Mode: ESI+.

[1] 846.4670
120.0794, 64 C8H10N+ | 155.1175, 31 | 183.1126, 37 | 190.1220, 28 C12H16NO+ | 282.1816, 34 | 301.1550, 84 | 302.1573, 22 | 319.1650, 25 | 399.2590, 22 | 420.2295, 29 | 437.1943, 100 | 448.2239, 39 | 611.3518, 59 | 612.3582, 21 | 629.3654, 55 | 630.3673, 23 | 749.4175, 53 | 846.4717, 23 precursor
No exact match. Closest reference: xentrivalpeptide A, CC(C)C(NC(=O)Cc1ccccc1)C(=O)NC1C(=O)NC(Cc2ccccc2)C(=O)N2CCCC2C(=O)NC(C(C)C)C(=O)NC(C(C)C)C(=O)NC(C(C)C)C(=O)OC1C ([M+H]+ 860.4917), shifted by -14.0157 (-CH2). Formula C45H63N7O9, [M+H]+. The link is tentative. RT 9.4 min.

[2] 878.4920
120.0797, 58 C8H10N+ | 169.1332, 100 C9H17N2O+ | 197.1284, 76 C10H17N2O2+ | 217.1545, 20 C10H21N2O3+ | 218.1172, 42 C13H16NO2+ | 221.1282, 18 C12H17N2O2+ | 249.1238, 18 | 296.1971, 58 | 301.1541, 84 | 319.1656, 68 | 413.2755, 97 | 414.2797, 21 | 417.2491, 19 | 448.2241, 42 | 466.2329, 48 | 661.3926, 47 | 662.3571, 23 | 761.4213, 24
C46H68N7O10+; most likely C46H67N7O10 as [M+H]+. No structure assigned. (p = 0.90). RT 8.4 min.

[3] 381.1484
129.0997, 4 | 130.0645, 5 | 144.0780, 1 | 159.0916, 5 | 160.0944, 1 | 168.1377, 1 | 195.0626, 15 | 196.0661, 2 | 209.0790, 15 | 210.0828, 2 | 253.1006, 2 C11H18NaO5+ | 281.1002, 13 | 282.1040, 4 | 295.1145, 29 | 296.1191, 3 | 297.1229, 2 | 303.0974, 2 | 381.1519, 100 precursor
C17H26NaO8+; most likely C17H26O8 as [M+Na]+. No structure assigned. (p = 0.93). RT 8.2 min.
Chance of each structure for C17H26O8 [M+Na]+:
15% CC1CCC(=O)OC(C)CC(=O)OC(C)CC(=O)OC(C)CC(=O)O1 (in silico)
5% CCC1CC(=O)OC(C)CC(=O)OC(C)CC(=O)OC(C)CC(=O)O1 (in silico)
80% other

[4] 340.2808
95.0842, 17 C7H11+ | 97.0637, 10 C6H9O+ | 97.1001, 26 C7H13+ | 107.0859, 13 C8H11+ | 109.1006, 10 C8H13+ | 114.0912, 8 C6H12NO+ | 121.1009, 21 C9H13+ | 129.1004, 34 | 132.1007, 100 C6H14NO2+ | 135.1181, 10 | 142.0843, 8 C7H12NO2+ | 152.0014, 8 | 154.0725, 10 | 191.1791, 7 C14H23+ | 192.1833, 8 | 220.0917, 11 | 227.1718, 7 | 320.7288, 7
Ion formula C20H38NO3+; adduct and structure open. Likely class: Carboxylic acids and derivatives. (p = 0.93). RT 10.9 min.

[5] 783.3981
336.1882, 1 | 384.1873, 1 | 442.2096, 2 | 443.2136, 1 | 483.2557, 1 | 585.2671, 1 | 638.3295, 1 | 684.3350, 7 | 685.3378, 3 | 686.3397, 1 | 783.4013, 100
C41H56N6NaO8+; most likely C41H56N6O8 as [M+Na]+. No structure assigned. Likely class: Peptidomimetics. This ion alone may not settle the call. (p = 0.92). RT 9.0 min.

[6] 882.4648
120.0796, 3 | 169.1336, 2 C9H17N2O+ | 197.1278, 2 | 301.1542, 4 | 302.1573, 1 | 413.2753, 3 | 414.2780, 1 | 435.2569, 1 | 448.2225, 2 | 449.2266, 1 | 483.2567, 1 | 582.3254, 3 | 638.3286, 1 | 684.3351, 2 | 737.3966, 2 | 783.4009, 8 | 784.4035, 4 | 882.4662, 100 precursor
xentrivalpeptide A, CC(C)C(NC(=O)Cc1ccccc1)C(=O)NC1C(=O)NC(Cc2ccccc2)C(=O)N2CCCC2C(=O)NC(C(C)C)C(=O)NC(C(C)C)C(=O)NC(C(C)C)C(=O)OC1C or a close isomer (C46H65N7O9, [M+Na]+). (p = 0.90). RT 8.8 min.
Chance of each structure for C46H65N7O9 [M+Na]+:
43% xentrivalpeptide A, CC(C)C(NC(=O)Cc1ccccc1)C(=O)NC1C(=O)NC(Cc2ccccc2)C(=O)N2CCCC2C(=O)NC(C(C)C)C(=O)NC(C(C)C)C(=O)NC(C(C)C)C(=O)OC1C
57% other

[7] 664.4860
95.0846, 12 C7H11+ | 97.0987, 3 | 109.1008, 6 C8H13+ | 111.1151, 2 | 123.1155, 5 C9H15+ | 137.1316, 3 | 158.9640, 2 | 211.2050, 9 C14H27O+ | 226.9526, 4 | 239.2366, 9 C16H31O+ | 254.2479, 6 C16H32NO+ | 255.2489, 2 | 285.2432, 4 | 311.2940, 7 C20H39O2+ | 313.2733, 5 C19H37O3+ | 523.4713, 100 C33H63O4+ | 524.4749, 41 | 525.4786, 9
[M+H]+ of PE 30:0, C35H70NO8P (rule-based lipid annotation). RT 14.6 min.

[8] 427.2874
95.0841, 10 C7H11+ | 101.1062, 12 C5H13N2+ | 114.0902, 7 C6H12NO+ | 116.0697, 15 C5H10NO2+ | 129.1014, 100 | 130.0633, 9 C9H8N+ | 130.0852, 16 C6H12NO2+ | 147.1124, 22 C6H15N2O2+ | 240.1702, 6 C12H22N3O2+ | 257.1974, 31 C12H25N4O2+ | 275.2087, 17 | 278.2475, 6 C18H32NO+ | 296.2583, 12 C18H34NO2+ | 385.2918, 8 | 403.3018, 12 | 409.8130, 8 | 418.8190, 18 | 419.3220, 10
Ion formula C21H39N4O5+; adduct and structure open. This ion alone may not settle the call. (p = 0.92). RT 5.9 min.

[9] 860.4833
120.0798, 51 C8H10N+ phenylalanine immonium | 169.1334, 49 C9H17N2O+ | 197.1282, 39 C10H17N2O2+ | 218.1174, 21 C13H16NO2+ (*C(=O)C(NC(=O)Cc1ccccc1)C(C)C) | 296.1965, 33 | 301.1544, 89 | 302.1577, 17 | 319.1651, 23 | 413.2753, 30 | 420.2276, 49 | 448.2226, 52 | 466.2332, 21 | 625.3694, 77 | 626.3725, 30 | 643.3796, 100 | 644.3826, 39 | 761.4197, 17 C41H57N6O8+ (C5H9NO lost) | 860.4849, 55 precursor
Putatively xentrivalpeptide A (C46H65N7O9, [M+H]+): CC(C)C(NC(=O)Cc1ccccc1)C(=O)NC1C(=O)NC(Cc2ccccc2)C(=O)N2CCCC2C(=O)NC(C(C)C)C(=O)NC(C(C)C)C(=O)NC(C(C)C)C(=O)OC1C. Compound class: Peptidomimetics. RT 9.6 min.

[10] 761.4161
120.0799, 57 C8H10N+ | 121.0828, 6 | 169.1336, 28 C9H17N2O+ | 183.1134, 10 | 190.1225, 6 C12H16NO+ | 197.1281, 26 C10H17N2O2+ | 217.1548, 5 | 218.1177, 6 C13H16NO2+ | 231.1131, 5 | 301.1544, 100 | 302.1576, 14 | 314.2073, 68 | 315.2115, 10 | 328.1658, 4 | 420.2290, 4 | 427.2354, 4 | 448.2231, 31 | 449.2260, 8
Level 3: C41H56N6O8 | [M+H]+ | xentrivalpeptide Q or isomer | c1cccc(CC(=O)NC(C(=O)NC2C(=O)NC(Cc3ccccc3)C(=O)N3CCCC3C(=O)NC(C(C)C)C(=O)NC(C(C)C)C(=O)OC2C)C(C)C)c1. Compound class: Organic acids and derivatives > Peptidomimetics. RT 8.5 min.

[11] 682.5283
114.0906, 2 C6H12NO+ | 116.0699, 1 | 142.0858, 4 C7H12NO2+ | 196.1330, 8 C11H18NO2+ | 197.1354, 1 | 199.1805, 5 C11H23N2O+ | 200.1834, 1 | 227.1752, 11 C12H23N2O2+ | 228.1785, 2 | 230.1979, 1 C10H24N5O+ | 340.2595, 27 | 341.2626, 5 | 343.2817, 6 | 344.2843, 1 | 453.3432, 14 | 454.3466, 3 | 456.3655, 2 | 682.5323, 100 precursor
C34H68N9O5+; most likely C34H67N9O5 as [M+H]+. No structure assigned. Likely class: Carboxylic acids and derivatives. (p = 0.96). RT 5.2 min.

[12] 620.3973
116.0704, 10 C5H10NO2+ | 136.0745, 56 C8H10NO+ | 173.0926, 9 C7H13N2O3+ | 185.1649, 19 C10H21N2O+ | 187.1076, 33 C8H15N2O3+ | 213.1594, 58 C11H21N2O2+ | 245.1853, 17 C12H25N2O3+ | 249.1593, 18 C14H21N2O2+ | 272.1616, 14 | 277.1547, 29 | 329.1820, 28 | 376.2223, 52 C20H30N3O4+ | 377.2245, 17 | 408.2492, 23 C21H34N3O5+ | 461.3093, 10 | 489.3062, 18 | 527.8295, 7 | 620.4005, 100 precursor
C32H54N5O7+; most likely C32H53N5O7 as [M+H]+. No structure assigned. (p = 0.96). RT 7.0 min.

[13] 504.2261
102.0535, 15 C4H8NO2+ | 116.0696, 29 C5H10NO2+ | 129.0647, 17 C5H9N2O2+ | 132.1011, 20 C6H14NO2+ | 133.0603, 84 C4H9N2O3+ | 156.0796, 15 C11H10N+ | 197.1278, 20 C10H17N2O2+ | 198.0872, 15 C8H12N3O3+ | 199.0715, 15 C8H11N2O4+ | 202.0860, 100 C12H12NO2+ | 203.0892, 38 | 219.1127, 15 C12H15N2O2+ | 243.1341, 53 | 244.0925, 80 | 261.1235, 14 | 261.1426, 22 C11H21N2O5+ | 268.0923, 21 | 373.1360, 22
C20H34N5O10+; most likely C20H33N5O10 as [M+H]+. No structure assigned. (p = 0.92). RT 2.3 min.

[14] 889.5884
116.0701, 11 C5H10NO2+ | 173.1283, 44 C8H17N2O2+ | 201.1230, 49 C9H17N2O3+ | 202.1265, 5 | 213.1237, 9 | 245.1858, 100 | 246.1900, 23 | 314.2071, 38 | 315.2115, 7 | 445.3011, 84 | 446.3044, 22 | 456.2438, 6 | 467.2828, 10 | 468.2879, 5 | 474.2560, 7 | 553.9238, 8 | 554.4250, 5 | 554.9262, 5
Ion formula C42H81N8O12+; adduct and structure open. (p = 0.96). RT 5.8 min.

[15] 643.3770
120.0796, 29 C8H10N+ | 169.1335, 100 C9H17N2O+ | 197.1284, 70 C10H17N2O2+ | 199.1443, 13 C10H19N2O2+ | 221.1285, 31 | 245.1289, 14 | 249.1237, 20 | 282.1822, 11 | 296.1967, 57 | 330.1815, 10 | 346.1757, 11 | 395.2656, 11 | 445.2435, 13 C23H33N4O5+ | 516.3171, 12 | 526.3011, 12 C28H40N5O5+ | 544.3131, 22 C28H42N5O6+ (C5H9NO lost) | 625.3688, 13 C33H49N6O6+ (H2O lost) | 643.3810, 40 precursor
C33H51N6O7+; most likely C33H50N6O7 as [M+H]+. No structure assigned. Likely class: Carboxylic acids and derivatives. (p = 1.00). RT 8.0 min.

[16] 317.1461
95.0842, 41 C7H11+ | 97.1003, 20 C7H13+ | 109.1001, 27 C8H13+ | 118.0636, 24 C8H8N+ | 129.1018, 49 | 130.0650, 100 C9H8N+ | 130.0867, 41 C6H12NO2+ | 132.0812, 25 C9H10N+ | 146.0588, 59 C9H8NO+ | 147.1132, 60 C6H15N2O2+ | 159.0924, 52 C10H11N2+ | 188.0704, 79 C11H10NO2+ | 189.0713, 20 | 195.1494, 35 | 212.1757, 22 | 258.1804, 56 | 275.2082, 96 | 276.2094, 23
C17H21N2O4+; most likely C17H20N2O4 as [M+H]+. No structure assigned. (p = 0.92). RT 7.9 min.
Chance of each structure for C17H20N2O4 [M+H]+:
9% CC(=O)CCCC(=O)NC(Cc1c[nH]c2ccccc12)C(=O)O (in silico)
9% CCC(C)C(=O)C(=O)NC(Cc1c[nH]c2ccccc12)C(=O)O
82% other

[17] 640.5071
114.0903, 3 | 142.0853, 5 C7H12NO2+ | 196.1330, 17 C11H18NO2+ | 199.1802, 9 C11H23N2O+ | 227.1754, 22 | 228.1785, 3 | 340.2594, 100 | 341.2627, 17 | 342.2654, 2 | 453.3431, 79 C24H45N4O4+ | 454.3464, 18 | 455.3490, 3 | 640.5112, 8 precursor
C33H66N7O5+; most likely C33H65N7O5 as [M+H]+. No structure assigned. Likely class: Carboxylic acids and derivatives. (p = 0.98). RT 5.0 min.

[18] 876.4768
120.0799, 24 C8H10N+ | 169.1333, 43 C9H17N2O+ | 183.1123, 17 | 197.1280, 37 C10H17N2O2+ | 206.1173, 19 | 234.1127, 30 | 296.1966, 32 | 317.1498, 68 | 335.1597, 15 | 413.2760, 33 | 436.2223, 18 | 464.2179, 41 | 526.3030, 14 | 625.3699, 71 | 626.3711, 25 | 643.3808, 100 | 644.3851, 44 | 876.4804, 25 precursor
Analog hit: xentrivalpeptide A | CC(C)C(NC(=O)Cc1ccccc1)C(=O)NC1C(=O)NC(Cc2ccccc2)C(=O)N2CCCC2C(=O)NC(C(C)C)C(=O)NC(C(C)C)C(=O)NC(C(C)C)C(=O)OC1C | [M+H]+ | delta +15.9949 | +O. Ion C46H66N7O10+, neutral C46H65N7O10. Probably an extra oxygen (hydroxylated or oxidized form); the site is not known. RT 9.3 min.

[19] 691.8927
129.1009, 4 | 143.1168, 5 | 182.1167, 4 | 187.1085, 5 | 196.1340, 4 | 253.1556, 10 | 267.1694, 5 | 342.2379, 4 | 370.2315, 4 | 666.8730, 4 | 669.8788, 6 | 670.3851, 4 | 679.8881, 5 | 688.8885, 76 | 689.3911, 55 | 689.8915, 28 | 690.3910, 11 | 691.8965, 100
No confident match or formula. RT 8.4 min.

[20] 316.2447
95.0830, 3 | 97.0638, 12 C6H9O+ | 97.1002, 4 | 107.0843, 13 C8H11+ | 109.1000, 4 | 111.0810, 2 | 114.0900, 2 | 119.0830, 3 | 121.0985, 8 | 123.1151, 2 | 125.1289, 3 | 130.0852, 6 C6H12NO2+ | 132.1011, 100 C6H14NO2+ | 133.1040, 4 | 149.1322, 11 C11H17+ | 162.9744, 4 | 256.2619, 5 | 298.2356, 2
Formula only (level 4): ion C17H34NO4+; adduct uncertain. RT 9.0 min.

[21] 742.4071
129.1020, 18 | 130.0644, 24 C9H8N+ | 159.0918, 100 C10H11N2+ | 173.1279, 20 C8H17N2O2+ | 201.1226, 36 C9H17N2O3+ | 231.1701, 89 C11H23N2O3+ | 270.1241, 24 | 300.1929, 30 | 312.1353, 76 | 356.2191, 26 | 369.1909, 35 | 395.1714, 22 | 395.2019, 16 | 413.1824, 45 | 414.1836, 22 | 431.2870, 34 | 512.2495, 32 C26H34N5O6+ | 742.4113, 30 precursor
C37H56N7O9+; most likely C37H55N7O9 as [M+H]+. No structure assigned. Likely class: Peptidomimetics. (p = 0.91). RT 7.8 min.

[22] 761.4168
120.0798, 62 C8H10N+ | 169.1335, 86 C9H17N2O+ | 190.1226, 21 C12H16NO+ | 197.1285, 56 C10H17N2O2+ | 218.1171, 30 C13H16NO2+ | 296.1963, 30 | 301.1542, 100 | 302.1581, 17 | 314.2074, 60 | 319.1650, 41 | 420.2277, 43 | 448.2219, 57 | 449.2269, 17 | 466.2333, 34 | 526.3012, 20 | 544.3127, 51 | 662.3540, 20 C36H48N5O7+ (C5H9NO lost) | 761.4202, 40 precursor
C41H57N6O8+; most likely C41H56N6O8 as [M+H]+. No structure assigned. Likely class: Peptidomimetics. (p = 1.00). RT 9.0 min.
Chance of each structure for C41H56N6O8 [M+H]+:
13% xentrivalpeptide Q, CC(C)C(NC(=O)Cc1ccccc1)C(=O)NC1C(=O)NC(Cc2ccccc2)C(=O)N2CCCC2C(=O)NC(C(C)C)C(=O)NC(C(C)C)C(=O)OC1C
87% other

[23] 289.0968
100.0201, 7 C4H6NS+ | 114.0905, 28 C6H12NO+ | 115.0932, 2 | 117.0692, 3 | 142.0853, 4 | 143.0733, 2 | 144.0802, 100 C10H10N+ | 145.0838, 10 | 146.0263, 4 C5H8NO2S+ | 289.1001, 5 precursor
Formula only (level 4): C15H16N2O2S, [M+H]+. RT 4.7 min.

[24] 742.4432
120.0799, 38 C8H10N+ | 169.1333, 40 C9H17N2O+ | 183.1128, 13 C9H15N2O2+ | 197.1283, 36 C10H17N2O2+ | 217.1543, 9 C10H21N2O3+ | 245.1277, 11 C14H17N2O2+ | 296.1968, 30 | 302.1860, 9 | 330.1809, 27 | 344.1967, 9 | 413.2757, 18 | 427.2336, 12 | 498.3073, 8 | 526.3020, 17 C28H40N5O5+ | 625.3699, 17 | 643.3802, 13 C33H51N6O7+ (C5H9NO lost) | 724.4371, 10 C38H58N7O7+ (H2O lost) | 742.4474, 100 precursor
C38H60N7O8+; most likely C38H59N7O8 as [M+H]+. No structure assigned. Likely class: Peptidomimetics. (p = 0.98). RT 6.8 min.
Chance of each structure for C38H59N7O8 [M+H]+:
14% CC(C)C(N)C(=O)NC1C(=O)NC(Cc2ccccc2)C(=O)N2CCCC2C(=O)NC(C(C)C)C(=O)NC(C(C)C)C(=O)NC(C(C)C)C(=O)OC1C (in silico)
86% other

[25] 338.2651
95.0843, 31 C7H11+ | 97.0999, 14 C7H13+ | 109.1003, 27 C8H13+ | 114.0896, 17 C6H12NO+ | 119.0845, 11 C9H11+ | 123.1171, 11 C9H15+ | 127.0696, 10 | 129.0997, 22 | 132.1009, 100 C6H14NO2+ | 133.1011, 20 C10H13+ | 145.9888, 11 | 149.0313, 11 | 165.1636, 13 C12H21+ | 171.1491, 11 | 179.9639, 12 | 188.0578, 14 | 213.1524, 14 | 260.1987, 15 C17H26NO+ (C3H10O2 lost)
Ion formula C20H36NO3+; adduct and structure open. (p = 0.93). RT 10.3 min.

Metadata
Organism or sample type: Photorhabdus or Xenorhabdus
Instrument: impact
Preparation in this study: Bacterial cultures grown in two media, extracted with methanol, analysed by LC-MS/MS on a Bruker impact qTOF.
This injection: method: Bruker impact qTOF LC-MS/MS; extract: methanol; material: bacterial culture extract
Data set: PhotoXeno Thai screen
Repository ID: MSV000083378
